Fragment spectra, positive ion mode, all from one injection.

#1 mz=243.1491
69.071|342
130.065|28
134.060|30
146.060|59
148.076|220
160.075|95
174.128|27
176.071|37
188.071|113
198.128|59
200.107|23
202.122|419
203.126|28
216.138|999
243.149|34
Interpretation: Ion formula C15H19N2O+; adduct and structure open. Elutes at 11.9 min.
Peaks: 243.149 C15H19N2O+ precursor; 216.138 C14H18NO+ (loss of HCN); 202.122 C13H16NO+ (loss of C2H3N); 198.128 C14H16N+ (loss of CH3NO); 160.075 C10H10NO+ (loss of C5H9N); 148.076 C9H10NO+ (loss of C6H9N); 146.060 C9H8NO+ (loss of C6H11N); 69.071 C5H9+

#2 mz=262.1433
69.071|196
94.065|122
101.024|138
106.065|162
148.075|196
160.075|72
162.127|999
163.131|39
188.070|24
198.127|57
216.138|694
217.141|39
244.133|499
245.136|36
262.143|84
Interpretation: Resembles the [M+H]+ spectrum of 3-[N-(4-methylphenyl)carbamoyl]propanoic acid (Cc1ccc(NC(=O)CCC(=O)O)cc1, m/z 208.0968); the precursor differs by +C4H6. (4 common, 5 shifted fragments) That gives C15H19NO3 ([M+H]+). The scaffold is a hypothesis. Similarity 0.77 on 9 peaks. Elutes at 11.6 min.
Peaks: 262.143 C15H20NO3+ precursor; 244.133 C15H18NO2+ (loss of H2O); 216.138 C14H18NO+ (loss of CH2O2); 198.127 C14H16N+ (loss of CH2O2 + H2O); 162.127 C11H16N+; 106.065 C7H8N+; 101.024 C4H5O3+

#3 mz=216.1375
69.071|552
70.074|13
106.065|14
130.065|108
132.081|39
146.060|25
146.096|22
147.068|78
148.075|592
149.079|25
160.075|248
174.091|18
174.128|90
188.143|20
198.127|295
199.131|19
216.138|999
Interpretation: Ion formula C14H18NO+; adduct and structure open. Co-elutes with scan 2, which gives this ion as a fragment: possibly formed in the source. Elutes at 11.6 min.
Peaks: 216.138 C14H18NO+ precursor; 198.127 C14H16N+ (loss of H2O); 174.128 C12H16N+ (loss of C2H2O); 160.075 C10H10NO+ (loss of C4H8); 148.075 C9H10NO+ (loss of C5H8); 147.068 C9H9NO+•; 146.060 C9H8NO+ (loss of C5H10); 132.081 C9H10N+ (loss of C5H8O); 130.065 C9H8N+ (loss of C5H10O); 69.071 C5H9+

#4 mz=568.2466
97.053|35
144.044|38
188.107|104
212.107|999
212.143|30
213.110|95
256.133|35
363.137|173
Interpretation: No confident match or formula. Elutes at 11.5 min.

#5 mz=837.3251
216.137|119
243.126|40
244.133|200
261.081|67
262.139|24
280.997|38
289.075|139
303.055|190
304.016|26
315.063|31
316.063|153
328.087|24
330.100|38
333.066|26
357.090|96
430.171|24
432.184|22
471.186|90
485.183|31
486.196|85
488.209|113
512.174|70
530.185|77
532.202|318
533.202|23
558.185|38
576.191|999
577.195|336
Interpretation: No confident match or formula. Elutes at 11.6 min.

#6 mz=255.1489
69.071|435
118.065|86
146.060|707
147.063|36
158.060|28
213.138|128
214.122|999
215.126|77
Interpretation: Best ion formula, uncertain: C16H19N2O+. Likely class: Indoles and derivatives. Elutes at 11.8 min.
Peaks: 214.122 C14H16NO+ (loss of C2H3N); 213.138 C14H17N2+ (loss of C2H2O); 146.060 C9H8NO+; 118.065 C8H8N+; 69.071 C5H9+

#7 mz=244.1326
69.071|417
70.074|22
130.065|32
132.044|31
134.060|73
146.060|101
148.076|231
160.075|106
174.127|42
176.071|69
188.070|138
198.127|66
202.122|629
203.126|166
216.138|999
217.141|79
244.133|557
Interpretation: Ion formula C15H18NO2+; adduct and structure open. Possibly an in-source product of scan 2. Elutes at 11.5 min.
Peaks: 244.133 C15H18NO2+ precursor; 216.138 C14H18NO+ (loss of CO); 202.122 C13H16NO+ (loss of C2H2O); 198.127 C14H16N+ (loss of CH2O2); 188.070 C11H10NO2+ (loss of C4H8); 176.071 C10H10NO2+ (loss of C5H8); 174.127 C12H16N+ (loss of C3H2O2); 160.075 C10H10NO+ (loss of C5H8O); 148.076 C9H10NO+ (loss of C6H8O); 146.060 C9H8NO+ (loss of C6H10O); 134.060 C8H8NO+; 69.071 C5H9+

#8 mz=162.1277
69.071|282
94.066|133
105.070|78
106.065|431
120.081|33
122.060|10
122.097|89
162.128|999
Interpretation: Ion formula C11H16N+; adduct and structure open. Elutes at 11.9 min.
Peaks: 162.128 C11H16N+ precursor; 122.097 C8H12N+ (loss of C3H4); 120.081 C8H10N+ (loss of C3H6); 106.065 C7H8N+ (loss of C4H8); 105.070 C8H9+ (loss of C3H7N); 94.066 C6H8N+ (loss of C5H8); 69.071 C5H9+ (loss of C6H7N)

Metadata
Organisms in the study include: Maribacter ulvicola strain DSM 15366, Algoriphagus sp. PR1, Zobellia uliginosa, Labrenzia sp. 011
Extract: SPE with methanol steps (20, 50, 100%)
Medium: marine broth
Study: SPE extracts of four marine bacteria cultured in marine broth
